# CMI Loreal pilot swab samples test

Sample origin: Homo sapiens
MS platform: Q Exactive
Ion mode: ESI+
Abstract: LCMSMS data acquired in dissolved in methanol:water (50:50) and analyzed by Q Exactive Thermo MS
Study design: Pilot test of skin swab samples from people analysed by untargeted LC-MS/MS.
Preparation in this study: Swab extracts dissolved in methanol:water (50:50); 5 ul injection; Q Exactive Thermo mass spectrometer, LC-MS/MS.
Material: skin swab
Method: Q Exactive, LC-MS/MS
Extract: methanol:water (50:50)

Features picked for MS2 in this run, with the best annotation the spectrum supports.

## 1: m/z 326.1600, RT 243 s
71.049 ... 0.05 C4H7O+
99.044 ... 0.23 C5H7O2+
105.034 ... 0.06 C7H5O+
107.085 ... 0.04 C8H11+
143.070 ... 0.31 C7H11O3+
149.060 ... 1.00 C9H9O2+
150.063 ... 0.09
Result: Ion C16H24NO6+, likely [M+NH4]+ of C16H20O6; structure open. Estimated probability 0.96.
Possible structures for C16H20O6 [M+NH4]+ (probability): CC(=O)CCC(=O)OCCOCCOC(=O)c1ccccc1 (in silico) 0.20; something else 0.80

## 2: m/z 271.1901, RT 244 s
59.050 ... 1.00 C3H7O+
69.070 ... 0.05 C5H9+
81.070 ... 0.08 C6H9+
83.086 ... 0.07 C6H11+
90.977 ... 0.11
93.070 ... 0.28 C7H9+
95.086 ... 0.07 C7H11+
107.086 ... 0.05 C8H11+
111.081 ... 0.06 C7H11O+
111.117 ... 0.05 C8H15+
Result: Ion C15H27O4+, likely [M+H]+ of C15H26O4; structure open. Estimated probability 0.90.

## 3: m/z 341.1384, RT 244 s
85.065 ... 0.38 C5H9O+
113.060 ... 0.14 C6H9O2+
229.086 ... 1.00 C14H13O3+
230.089 ... 0.16
253.086 ... 0.06 C16H13O3+
271.096 ... 0.12 C16H15O4+
283.096 ... 0.12 C17H15O4+
323.128 ... 0.08 C20H19O4+
341.138 ... 0.23 C20H21O5+ precursor
Result: The ion is C20H21O5+. Estimated probability 0.99.

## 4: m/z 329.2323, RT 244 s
67.055 ... 0.47 C5H7+
71.086 ... 0.54 C5H11+
81.070 ... 0.40 C6H9+
95.086 ... 0.38 C7H11+
109.101 ... 0.59 C8H13+
139.112 ... 0.81 C9H15O+
155.107 ... 0.44 C9H15O2+
157.122 ... 1.00 C9H17O2+
173.117 ... 0.52 C9H17O3+
293.211 ... 0.85 C18H29O3+
Result: Ion C18H33O5+, likely [M+H]+ of C18H32O5; structure open. Estimated probability 0.83.

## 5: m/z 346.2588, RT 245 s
67.055 ... 0.21 C5H7+
71.086 ... 0.17 C5H11+
109.101 ... 0.55 C8H13+
139.112 ... 0.24 C9H15O+
155.107 ... 0.77 C9H15O2+
157.122 ... 0.45 C9H17O2+
173.117 ... 1.00 C9H17O3+
211.133 ... 0.27
293.211 ... 0.53 C18H29O3+
311.221 ... 0.17 C18H31O4+
Result: Ion C18H36NO5+, likely [M+NH4]+ of C18H32O5; structure open. Estimated probability 0.97.

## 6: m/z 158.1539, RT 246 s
57.070 ... 0.09 C4H9+
69.070 ... 0.02 C5H9+
72.081 ... 0.03 C4H10N+
90.977 ... 0.03
97.008 ... 0.02
102.091 ... 0.36 C5H12NO+
103.095 ... 0.02
106.992 ... 0.04
125.003 ... 0.04
158.154 ... 1.00 C9H20NO+ precursor
Result: The ion is C9H20NO+. Estimated probability 1.00.

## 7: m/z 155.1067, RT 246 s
55.055 ... 0.09 C4H7+
67.055 ... 0.97 C5H7+
69.070 ... 0.12 C5H9+
81.034 ... 0.07 C5H5O+
81.070 ... 0.18 C6H9+
93.070 ... 0.07 C7H9+
95.049 ... 0.12 C6H7O+
95.086 ... 0.14 C7H11+
109.101 ... 1.00 C8H13+
137.096 ... 0.12 C9H13O+
Result: The ion is C9H15O2+. Estimated probability 1.00. May be an in-source fragment of 4.

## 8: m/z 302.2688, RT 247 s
60.045 ... 1.00 C2H6NO+
67.055 ... 0.12 C5H7+
74.097 ... 0.05 C4H12N+
81.070 ... 0.05 C6H9+
107.086 ... 0.07 C8H11+
121.101 ... 0.04 C9H13+
181.123 ... 0.09
225.148 ... 0.04
266.248 ... 0.23 C17H32NO+
267.195 ... 0.07
Result: Ion C17H36NO3+, likely [M+H]+ of C17H35NO3; structure open. Estimated probability 0.95.

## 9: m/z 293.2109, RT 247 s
71.086 ... 0.30 C5H11+
81.070 ... 0.28 C6H9+
90.977 ... 0.37
93.070 ... 0.32 C7H9+
95.049 ... 0.41 C6H7O+
95.086 ... 0.29 C7H11+
107.086 ... 0.33 C8H11+
151.112 ... 0.58 C10H15O+
277.216 ... 0.24
293.211 ... 1.00 C18H29O3+ precursor
Result: The ion is C18H29O3+. Estimated probability 1.00.

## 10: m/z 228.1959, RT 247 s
67.055 ... 0.39 C5H7+
81.034 ... 0.40 C5H5O+
81.070 ... 0.52 C6H9+
83.086 ... 0.77 C6H11+
95.086 ... 1.00 C7H11+
109.101 ... 0.70 C8H13+
133.101 ... 0.37 C10H13+
175.148 ... 0.62 C13H19+
193.123 ... 0.62
211.133 ... 0.62
Result: The ion is C13H26NO2+. Estimated probability 0.98.

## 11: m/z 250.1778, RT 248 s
59.050 ... 0.09 C3H7O+
81.070 ... 0.08 C6H9+
85.065 ... 0.09 C5H9O+
91.889 ... 0.08
95.085 ... 0.08 C7H11+
121.065 ... 0.05 C8H9O+
233.118 ... 0.06
233.153 ... 0.05
233.924 ... 0.05
250.178 ... 1.00 C13H25NNaO2+ precursor
Result: The ion is C13H25NNaO2+. Another ion of the same compound would help confirm this. Estimated probability 0.96.

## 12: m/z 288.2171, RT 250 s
59.050 ... 1.00 C3H7O+
69.070 ... 0.05 C5H9+
81.070 ... 0.12 C6H9+
90.977 ... 0.55
91.054 ... 0.08 C7H7+
93.070 ... 0.49 C7H9+
95.085 ... 0.07 C7H11+
109.101 ... 0.05 C8H13+
111.081 ... 0.10 C7H11O+
220.935 ... 0.10
Result: Ion C15H30NO4+, likely [M+NH4]+ of C15H26O4; structure open. Estimated probability 0.91.

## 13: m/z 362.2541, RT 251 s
90.977 ... 0.81
95.085 ... 0.21 C7H11+
107.086 ... 0.19 C8H11+
125.096 ... 0.19 C8H13O+
149.060 ... 0.79 C9H9O2+
158.964 ... 0.36
179.070 ... 1.00 C10H11O3+
189.112 ... 0.16 C9H17O4+
193.123 ... 0.25 C12H17O2+
291.195 ... 0.29 C18H27O3+
Result: Ion C18H36NO6+, likely [M+NH4]+ of C18H32O6; structure open. Estimated probability 0.96.

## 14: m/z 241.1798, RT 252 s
71.086 ... 0.56 C5H11+
81.070 ... 0.09 C6H9+
83.049 ... 0.08 C5H7O+
95.085 ... 0.10 C7H11+
99.080 ... 0.31 C6H11O+
100.112 ... 0.12
107.086 ... 0.59 C8H11+
125.096 ... 1.00 C8H13O+
126.100 ... 0.08
143.107 ... 0.19 C8H15O2+
Result: The ion is C14H25O3+. Estimated probability 0.93.

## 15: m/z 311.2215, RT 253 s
67.055 ... 0.49 C5H7+
71.086 ... 0.71 C5H11+
81.070 ... 0.40 C6H9+
95.086 ... 0.45 C7H11+
99.080 ... 0.53 C6H11O+
109.101 ... 0.83 C8H13+
139.112 ... 0.57
155.107 ... 0.53
275.200 ... 0.49 C18H27O2+
293.211 ... 1.00 C18H29O3+
Result: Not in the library, but it fragments like FA 18:2;O offset by +13.9793 = +O -H2. That gives C18H30O4 ([M+H]+). The formula is firmer than the structure.

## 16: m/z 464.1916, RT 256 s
89.060 ... 0.16 C4H9O2+
105.034 ... 0.14 C7H5O+
149.023 ... 0.51 C8H5O3+
149.060 ... 1.00 C9H9O2+
150.063 ... 0.09
193.086 ... 0.17 C11H13O3+
Result: Ion C23H30NO9+, likely [M+NH4]+ of C23H26O9; structure open. Class: Benzene and substituted derivatives. Estimated probability 0.99.
Possible structures for C23H26O9 [M+NH4]+ (probability): O=C(OCCOCCOC(=O)c1ccccc1C(=O)OCCOCCO)c1ccccc1 (in silico) 0.23; something else 0.77

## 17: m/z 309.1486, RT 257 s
99.044 ... 0.50 C5H7O2+
105.070 ... 0.29 C8H9+
107.049 ... 0.60 C7H7O+
133.065 ... 0.71 C9H9O+
137.060 ... 0.60 C8H9O2+
161.060 ... 0.60 C10H9O2+
162.068 ... 0.84 C10H10O2+•
235.075 ... 0.28 C16H11O2+
267.101 ... 0.28 C17H15O3+
309.148 ... 1.00 C20H21O3+ precursor
Result: The ion is C20H21O3+. Estimated probability 0.98.

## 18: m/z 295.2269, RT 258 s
81.070 ... 0.51 C6H9+
90.977 ... 0.55
95.086 ... 0.64 C7H11+
107.086 ... 0.62 C8H11+
109.101 ... 0.45 C8H13+
121.101 ... 0.82 C9H13+
135.117 ... 0.53 C10H15+
171.138 ... 0.73 C10H19O2+
177.164 ... 1.00 C13H21+
277.216 ... 0.49 C18H29O2+
Result: The ion is C18H31O3+. Estimated probability 1.00.

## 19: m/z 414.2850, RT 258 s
71.049 ... 0.14 C4H7O+
93.070 ... 0.20 C7H9+
99.044 ... 0.36 C5H7O2+
155.107 ... 0.13 C9H15O2+
183.138 ... 0.47 C11H19O2+
191.107 ... 0.15 C12H15O2+
197.118 ... 0.13 C11H17O3+
209.117 ... 1.00 C12H17O3+
211.133 ... 0.17 C12H19O3+
379.248 ... 0.46 C22H35O5+
Result: Ion C22H40NO6+, likely [M+NH4]+ of C22H36O6; structure open. Estimated probability 0.95.

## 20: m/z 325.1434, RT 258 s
55.018 ... 0.11 C3H3O+
85.065 ... 0.26 C5H9O+
99.044 ... 0.22 C5H7O2+
213.091 ... 0.62 C14H13O2+
214.094 ... 0.08
235.076 ... 0.11 C16H11O2+
255.101 ... 0.15 C16H15O3+
267.102 ... 1.00 C17H15O3+
268.105 ... 0.20
325.143 ... 0.81 C20H21O4+ precursor
Result: Ion C20H21O4+, likely [M+H]+ of C20H20O4; structure open. Estimated probability 0.93.

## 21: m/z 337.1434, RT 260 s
123.044 ... 0.06 C7H7O2+
233.096 ... 0.09 C17H13O+
241.086 ... 0.07 C15H13O3+
249.091 ... 0.06 C17H13O2+
251.106 ... 0.37 C17H15O2+
252.110 ... 0.08
279.101 ... 1.00 C18H15O3+
280.105 ... 0.21
295.133 ... 0.07 C19H19O3+
319.133 ... 0.11 C21H19O3+
Result: The ion is C21H21O4+. Estimated probability 1.00.

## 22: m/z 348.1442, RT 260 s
105.034 ... 0.05 C7H5O+
121.029 ... 0.21 C7H5O2+
149.060 ... 0.75 C9H9O2+
150.063 ... 0.08
165.055 ... 1.00 C9H9O3+
166.058 ... 0.09
Result: The ion is C18H22NO6+. Class: Benzene and substituted derivatives. Estimated probability 1.00.

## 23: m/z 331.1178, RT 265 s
95.086 ... 0.11 C7H11+
105.034 ... 0.16 C7H5O+
121.029 ... 0.20 C7H5O2+
121.101 ... 0.12 C9H13+
149.060 ... 1.00 C9H9O2+
165.055 ... 0.95 C9H9O3+
166.058 ... 0.11
277.216 ... 0.13
279.195 ... 0.16
295.227 ... 0.17
Result: Ion C18H19O6+, likely [M+H]+ of C18H18O6; structure open. Class: Benzene and substituted derivatives. Estimated probability 0.95.
Possible structures for C18H18O6 [M+H]+ (probability): O=C(OCCOCCOC(=O)c1ccc(O)cc1)c1ccccc1 (in silico) 0.15; O=C(OCCOCCOC(=O)c1ccccc1O)c1ccccc1 (in silico) 0.03; something else 0.82

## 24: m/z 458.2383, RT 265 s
59.050 ... 0.32 C3H7O+
74.097 ... 0.08
105.034 ... 0.17 C7H5O+
115.039 ... 0.07 C5H7O3+
117.091 ... 0.09 C6H13O2+
149.060 ... 1.00 C9H9O2+
150.063 ... 0.10
163.075 ... 0.27 C10H11O2+
173.081 ... 0.16 C8H13O4+
193.086 ... 0.14 C11H13O3+
Result: Ion C22H36NO9+, likely [M+NH4]+ of C22H32O9; structure open. Class: Benzene and substituted derivatives. Estimated probability 0.94.

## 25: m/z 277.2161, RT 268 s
69.070 ... 0.46 C5H9+
81.070 ... 0.60 C6H9+
93.070 ... 0.46 C7H9+
95.086 ... 0.72 C7H11+
107.086 ... 0.53 C8H11+
109.101 ... 0.37 C8H13+
121.101 ... 1.00 C9H13+
125.096 ... 0.48 C8H13O+
135.117 ... 0.47 C10H15+
177.164 ... 0.78 C13H21+
Result: The ion is C18H29O2+. Estimated probability 1.00.

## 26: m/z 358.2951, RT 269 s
81.070 ... 0.13 C6H9+
95.086 ... 0.14 C7H11+
99.044 ... 0.11 C5H7O2+
107.086 ... 0.17 C8H11+
121.101 ... 0.25 C9H13+
149.133 ... 0.11 C11H17+
177.164 ... 1.00 C13H21+
178.167 ... 0.17
277.216 ... 0.13 C18H29O2+
295.227 ... 0.12 C18H31O3+
Result: Tentative composition C20H40NO4+. Estimated probability 0.59.

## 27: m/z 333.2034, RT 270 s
57.070 ... 0.03 C4H9+
67.055 ... 0.04 C5H7+
81.070 ... 0.05 C6H9+
93.070 ... 0.04 C7H9+
95.085 ... 0.05 C7H11+
109.101 ... 0.04 C8H13+
121.101 ... 0.04 C9H13+
135.117 ... 0.03 C10H15+
279.232 ... 0.04
333.203 ... 1.00 C18H30NaO4+ precursor
Result: Ion C18H30NaO4+, likely [M+Na]+ of C18H30O4; structure open. Estimated probability 0.94.

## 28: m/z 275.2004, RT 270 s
81.070 ... 0.33 C6H9+
93.070 ... 0.27 C7H9+
95.086 ... 0.25 C7H11+
105.070 ... 0.28 C8H9+
107.086 ... 0.29 C8H11+
119.086 ... 0.31 C9H11+
121.101 ... 0.25 C9H13+
133.101 ... 0.30 C10H13+
149.096 ... 0.28 C10H13O+
275.201 ... 1.00 C18H27O2+ precursor
Result: The ion is C18H27O2+. Class: Fatty Acyls. Estimated probability 1.00.

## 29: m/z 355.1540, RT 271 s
55.018 ... 0.08 C3H3O+
85.065 ... 0.37 C5H9O+
211.076 ... 0.08 C14H11O2+
241.086 ... 0.08 C15H13O3+
243.102 ... 1.00 C15H15O3+
244.105 ... 0.16
285.112 ... 0.16 C17H17O4+
297.112 ... 0.78 C18H17O4+
298.115 ... 0.15
355.154 ... 0.77 C21H23O5+ precursor
Result: The ion is C21H23O5+. Estimated probability 0.91.

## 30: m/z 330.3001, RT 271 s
60.045 ... 1.00 C2H6NO+
67.055 ... 0.14 C5H7+
81.070 ... 0.09 C6H9+
93.070 ... 0.07 C7H9+
95.085 ... 0.08 C7H11+
109.101 ... 0.07 C8H13+
149.060 ... 0.10
165.055 ... 0.06
294.279 ... 0.24 C19H36NO+
295.283 ... 0.07
Result: The ion is C19H40NO3+. Estimated probability 0.97.

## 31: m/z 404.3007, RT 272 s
67.055 ... 0.33 C5H7+
81.070 ... 0.16 C6H9+
93.070 ... 0.13 C7H9+
109.101 ... 0.57 C8H13+
155.107 ... 0.20 C9H15O2+
173.117 ... 0.22 C9H17O3+
229.143 ... 1.00 C12H21O4+
230.147 ... 0.14
277.216 ... 0.14 C18H29O2+
351.253 ... 0.13 C21H35O4+
Result: Ion C21H42NO6+, likely [M+NH4]+ of C21H38O6; structure open. Estimated probability 0.98.

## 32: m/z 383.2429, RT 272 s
57.070 ... 1.00 C4H9+
67.055 ... 0.26 C5H7+
74.097 ... 0.28
81.070 ... 0.27 C6H9+
85.065 ... 0.88 C5H9O+
137.097 ... 0.33 C9H13O+
207.138 ... 0.51 C13H19O2+
273.185 ... 0.33 C18H25O2+
291.195 ... 0.72 C18H27O3+
365.233 ... 0.50 C21H33O5+
Result: The ion is C21H35O6+. Estimated probability 0.93.

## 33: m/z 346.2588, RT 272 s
60.045 ... 0.30
81.070 ... 0.25 C6H9+
95.086 ... 0.31 C7H11+
109.101 ... 0.36 C8H13+
139.112 ... 0.37 C9H15O+
155.107 ... 0.42 C9H15O2+
173.117 ... 0.33 C9H17O3+
265.216 ... 0.93 C17H29O2+
293.211 ... 1.00 C18H29O3+
311.221 ... 0.56 C18H31O4+
Result: The ion is C18H36NO5+. Estimated probability 1.00.

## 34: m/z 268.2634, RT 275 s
57.070 ... 0.20 C4H9+
67.055 ... 0.26 C5H7+
69.070 ... 0.35 C5H9+
81.070 ... 0.52 C6H9+
83.086 ... 0.24 C6H11+
93.070 ... 0.20 C7H9+
95.086 ... 0.28 C7H11+
107.086 ... 0.17 C8H11+
121.101 ... 0.24 C9H13+
268.263 ... 1.00 C17H34NO+ precursor
Result: The ion is C17H34NO+. Estimated probability 1.00.

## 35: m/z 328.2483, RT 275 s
71.086 ... 0.82 C5H11+
81.070 ... 0.44 C6H9+
93.070 ... 1.00 C7H9+
95.086 ... 0.44 C7H11+
98.984 ... 0.61
99.080 ... 0.71 C6H11O+
107.086 ... 0.39 C8H11+
149.060 ... 0.70 C9H9O2+
151.112 ... 0.51 C10H15O+
277.216 ... 0.69
Result: The ion is C18H34NO4+. Estimated probability 0.92.

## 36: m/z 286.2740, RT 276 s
56.050 ... 0.08 C3H6N+
67.055 ... 0.08 C5H7+
69.070 ... 0.07 C5H9+
81.070 ... 0.10 C6H9+
93.070 ... 0.07 C7H9+
95.086 ... 0.14 C7H11+
238.253 ... 0.16 C16H32N+
250.253 ... 0.12 C17H32N+
268.263 ... 1.00 C17H34NO+
269.267 ... 0.21
Result: Ion C17H36NO2+, likely [M+H]+ of C17H35NO2; structure open. Class: Organooxygen compounds. Estimated probability 0.95.

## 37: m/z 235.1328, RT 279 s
57.070 ... 1.00 C4H9+
69.070 ... 0.12 C5H9+
95.086 ... 0.14 C7H11+
121.101 ... 0.13 C9H13+
159.117 ... 0.10 C12H15+
161.060 ... 0.13 C10H9O2+
170.958 ... 0.12
179.070 ... 0.66 C10H11O3+
217.122 ... 0.15 C14H17O2+
235.133 ... 0.71 C14H19O3+ precursor
Result: The ion is C14H19O3+. Estimated probability 1.00.

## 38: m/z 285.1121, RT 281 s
69.070 ... 0.08 C5H9+
81.070 ... 0.06 C6H9+
91.054 ... 0.27 C7H7+
95.085 ... 0.11 C7H11+
97.101 ... 0.06
105.034 ... 0.28 C7H5O+
149.060 ... 1.00 C9H9O2+
150.063 ... 0.11
163.075 ... 0.50 C10H11O2+
164.079 ... 0.06
Result: Ion C17H17O4+, likely [M+H]+ of C17H16O4; structure open. Estimated probability 0.97.
Possible structures for C17H16O4 [M+H]+ (probability): 2-(2-phenylacetyl)oxyethyl benzoate, O=C(Cc1ccccc1)OCCOC(=O)c1ccccc1 0.51; something else 0.49
